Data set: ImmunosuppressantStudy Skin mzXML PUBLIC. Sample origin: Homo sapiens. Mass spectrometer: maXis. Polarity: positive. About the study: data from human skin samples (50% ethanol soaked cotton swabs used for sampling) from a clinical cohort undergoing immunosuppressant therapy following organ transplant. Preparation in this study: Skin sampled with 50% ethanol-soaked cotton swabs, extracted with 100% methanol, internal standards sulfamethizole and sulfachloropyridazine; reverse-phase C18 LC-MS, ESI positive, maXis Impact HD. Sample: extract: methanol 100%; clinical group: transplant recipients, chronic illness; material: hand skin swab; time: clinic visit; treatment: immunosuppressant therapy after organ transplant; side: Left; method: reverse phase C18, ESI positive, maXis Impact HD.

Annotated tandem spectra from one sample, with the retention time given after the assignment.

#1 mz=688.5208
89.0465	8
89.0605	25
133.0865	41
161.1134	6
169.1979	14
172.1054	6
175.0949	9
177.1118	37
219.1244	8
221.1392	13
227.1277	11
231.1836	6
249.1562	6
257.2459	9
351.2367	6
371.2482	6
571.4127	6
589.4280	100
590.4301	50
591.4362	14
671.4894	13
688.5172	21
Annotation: The ion is C34H74NO12+. Likely class: Organooxygen compounds. It comes off at 6.5 min.
Annotated peaks: 688.5172: C34H74NO12+ precursor; 589.4280: C32H61O9+ (loss of C2H13NO3); 351.2367: C17H35O7+; 227.1277: C12H19O4+; 221.1392: C10H21O5+; 177.1118: C8H17O4+; 133.0865: C6H13O3+; 89.0605: C4H9O2+

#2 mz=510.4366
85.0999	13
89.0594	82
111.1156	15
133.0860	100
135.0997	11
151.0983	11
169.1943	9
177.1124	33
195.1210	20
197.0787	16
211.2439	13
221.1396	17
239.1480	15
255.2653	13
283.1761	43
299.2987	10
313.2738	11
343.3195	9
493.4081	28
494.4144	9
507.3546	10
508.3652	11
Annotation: Ion C27H60NO7+, likely [M+NH4]+ of C27H56O7; structure open. Likely class: Organooxygen compounds. It comes off at 7.6 min.
Candidates for C27H56O7 [M+NH4]+, with the chance of each: CCCCCCCCCCCCCCCOCCOCCOCCOCCOCCOCCO: 0.50; something else: 0.50
Annotated peaks: 493.4081: C27H57O7+ (loss of NH3); 283.1761: C12H27O7+; 239.1480: C10H23O6+; 169.1943: C12H25+; 151.0983: C9H13NO+•

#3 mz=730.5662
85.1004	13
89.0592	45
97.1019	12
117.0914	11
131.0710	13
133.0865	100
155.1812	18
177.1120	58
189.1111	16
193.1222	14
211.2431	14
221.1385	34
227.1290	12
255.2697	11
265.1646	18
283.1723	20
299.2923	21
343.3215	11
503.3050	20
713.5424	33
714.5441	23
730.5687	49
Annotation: Ion C37H80NO12+, likely [M+NH4]+ of C37H76O12; structure open. Likely class: Organooxygen compounds. It comes off at 7.4 min.
Candidates for C37H76O12 [M+NH4]+, with the chance of each: CCCCCCCCCCCCCCCOCCOCCOCCOCCOCCOCCOCCOCCOCCOCCOCCO: 0.44; something else: 0.56
Annotated peaks: 730.5687: C37H80NO12+ precursor; 713.5424: C37H77O12+ (loss of NH3); 503.3050: C22H47O12+; 343.3215: C21H43O3+; 265.1646: C12H25O6+; 255.2697: C17H35O+; 227.1290: C12H19O4+; 221.1385: C10H21O5+; 211.2431: C15H31+; 193.1222: C12H17O2+; 189.1111: C9H17O4+; 177.1120: C8H17O4+; 133.0865: C6H13O3+; 131.0710: C6H11O3+; 117.0914: C6H13O2+; 97.1019: C7H13+; 89.0592: C4H9O2+; 85.1004: C6H13+

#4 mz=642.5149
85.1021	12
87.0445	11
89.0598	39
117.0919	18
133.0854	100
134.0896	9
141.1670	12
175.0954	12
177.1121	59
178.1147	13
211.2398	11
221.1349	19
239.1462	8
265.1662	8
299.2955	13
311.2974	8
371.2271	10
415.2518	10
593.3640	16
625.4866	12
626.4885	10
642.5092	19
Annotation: Ion C33H72NO10+, likely [M+NH4]+ of C33H68O10; structure open. Likely class: Organooxygen compounds. It comes off at 7.5 min.
Candidates for C33H68O10 [M+NH4]+, with the chance of each: CCCCCCCCCCCCCCCOCCOCCOCCOCCOCCOCCOCCOCCOCCO: 0.51; something else: 0.49
Annotated peaks: 642.5092: C33H72NO10+ precursor; 625.4866: C33H69O10+ (loss of NH3); 415.2518: C18H39O10+; 371.2271: C16H35O9+; 299.2955: C19H39O2+; 265.1662: C12H25O6+; 177.1121: C8H17O4+; 133.0854: C6H13O3+; 117.0919: C6H13O2+; 89.0598: C4H9O2+; 87.0445: C4H7O2+; 85.1021: C6H13+

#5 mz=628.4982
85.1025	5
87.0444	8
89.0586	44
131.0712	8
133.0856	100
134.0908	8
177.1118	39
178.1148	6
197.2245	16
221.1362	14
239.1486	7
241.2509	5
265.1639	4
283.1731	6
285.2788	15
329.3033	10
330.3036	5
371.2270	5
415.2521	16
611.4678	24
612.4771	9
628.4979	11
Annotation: Ion C32H70NO10+, likely [M+NH4]+ of C32H66O10; structure open. Likely class: Organooxygen compounds. It comes off at 7.2 min.
Candidates for C32H66O10 [M+NH4]+, with the chance of each: CCCCCCCCCCCCCCOCCOCCOCCOCCOCCOCCOCCOCCOCCO: 0.47; something else: 0.53
Annotated peaks: 628.4979: C32H70NO10+ precursor; 415.2521: C18H39O10+; 371.2270: C16H35O9+; 329.3033: C20H41O3+; 285.2788: C18H37O2+; 265.1639: C12H25O6+; 239.1486: C10H23O6+; 177.1118: C8H17O4+; 133.0856: C6H13O3+; 131.0712: C6H11O3+; 87.0444: C4H7O2+

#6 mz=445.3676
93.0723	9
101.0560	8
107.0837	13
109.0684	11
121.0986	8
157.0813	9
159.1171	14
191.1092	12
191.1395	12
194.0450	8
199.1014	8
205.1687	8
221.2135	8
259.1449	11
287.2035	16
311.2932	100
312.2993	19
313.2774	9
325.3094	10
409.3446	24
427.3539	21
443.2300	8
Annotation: The ion is C29H49O3+. It comes off at 7.5 min.
Annotated peaks: 409.3446: C29H45O+ (loss of 2 H2O); 325.3094: C21H41O2+; 311.2932: C20H39O2+; 159.1171: C12H15+

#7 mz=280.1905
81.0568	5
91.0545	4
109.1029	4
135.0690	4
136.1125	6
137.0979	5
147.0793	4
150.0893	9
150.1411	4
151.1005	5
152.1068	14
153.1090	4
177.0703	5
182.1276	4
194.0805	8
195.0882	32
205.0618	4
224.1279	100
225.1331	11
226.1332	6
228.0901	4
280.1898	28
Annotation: Ion C16H26NO3+, likely [M+H]+ of C16H25NO3; structure open. It comes off at 5.8 min.
Annotated peaks: 280.1898: C16H26NO3+ precursor; 224.1279: C12H18NO3+ (loss of C4H8); 195.0882: C10H13NO3+•; 194.0805: C10H12NO3+ (loss of C6H14); 152.1068: C9H14NO+; 136.1125: C9H14N+; 91.0545: C7H7+

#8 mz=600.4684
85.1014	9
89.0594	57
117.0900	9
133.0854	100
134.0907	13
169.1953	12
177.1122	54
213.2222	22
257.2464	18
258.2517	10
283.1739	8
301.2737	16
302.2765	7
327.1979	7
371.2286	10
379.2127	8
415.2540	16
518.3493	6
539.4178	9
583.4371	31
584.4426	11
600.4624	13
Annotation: Level 3: C30H62O10 | [M+NH4]+ | Polidocanol or isomer | OCCOCCOCCOCCOCCOCCOCCOCCOCCOCCCCCCCCCCCC The spectrum does not place double bonds or branches. It comes off at 6.5 min.
Annotated peaks: 600.4624: C30H66NO10+ precursor; 415.2540: C18H39O10+; 371.2286: C16H35O9+; 301.2737: C18H37O3+; 283.1739: C12H27O7+; 257.2464: C16H33O2+; 213.2222: C14H29O+; 177.1122: C8H17O4+; 169.1953: C12H25+; 133.0854: C6H13O3+; 89.0594: C4H9O2+; 85.1014: C6H13+

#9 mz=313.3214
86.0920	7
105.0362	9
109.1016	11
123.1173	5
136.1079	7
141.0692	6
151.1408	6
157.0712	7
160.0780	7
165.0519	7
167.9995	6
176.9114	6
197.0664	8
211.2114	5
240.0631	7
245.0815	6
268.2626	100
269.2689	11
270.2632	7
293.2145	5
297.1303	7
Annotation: Ion C19H41N2O+, likely [M+H]+ of C19H40N2O; structure open. It comes off at 5.4 min.
Candidates for C19H40N2O [M+H]+, with the chance of each: N-[3-(dimethylamino)propyl]tetradecanamide, CCCCCCCCCCCCCC(=O)NCCCN(C)C: 0.30; something else: 0.70
Annotated peaks: 268.2626: C17H34NO+ (loss of C2H7N); 123.1173: C9H15+; 109.1016: C8H13+

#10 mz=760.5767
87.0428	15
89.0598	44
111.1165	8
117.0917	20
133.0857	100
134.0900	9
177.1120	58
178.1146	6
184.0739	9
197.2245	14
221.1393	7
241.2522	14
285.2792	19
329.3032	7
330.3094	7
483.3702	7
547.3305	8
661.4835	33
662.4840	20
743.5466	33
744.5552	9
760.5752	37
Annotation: The ion is C38H82NO13+. It comes off at 7.1 min.
Annotated peaks: 760.5752: C38H82NO13+ precursor; 662.4840: C35H68NO10+ (loss of C3H14O3); 547.3305: C24H51O13+; 329.3032: C20H41O3+; 285.2792: C18H37O2+; 241.2522: C16H33O+; 221.1393: C10H21O5+; 177.1120: C8H17O4+; 133.0857: C6H13O3+; 117.0917: C6H13O2+; 111.1165: C8H15+; 89.0598: C4H9O2+

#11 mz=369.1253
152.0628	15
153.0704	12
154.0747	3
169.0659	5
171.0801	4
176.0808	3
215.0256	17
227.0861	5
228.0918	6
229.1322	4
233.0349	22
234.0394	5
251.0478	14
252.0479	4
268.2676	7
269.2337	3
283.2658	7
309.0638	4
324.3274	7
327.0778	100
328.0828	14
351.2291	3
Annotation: The ion is C21H22O4P+. Likely class: Organic phosphoric acids and derivatives. It comes off at 6.5 min.
Annotated peaks: 327.0778: C18H16O4P+ (loss of C3H6); 233.0349: C12H10O3P+; 227.0861: C18H11+; 171.0801: C12H11O+; 169.0659: C12H9O+; 153.0704: C12H9+; 152.0628: C12H8+•
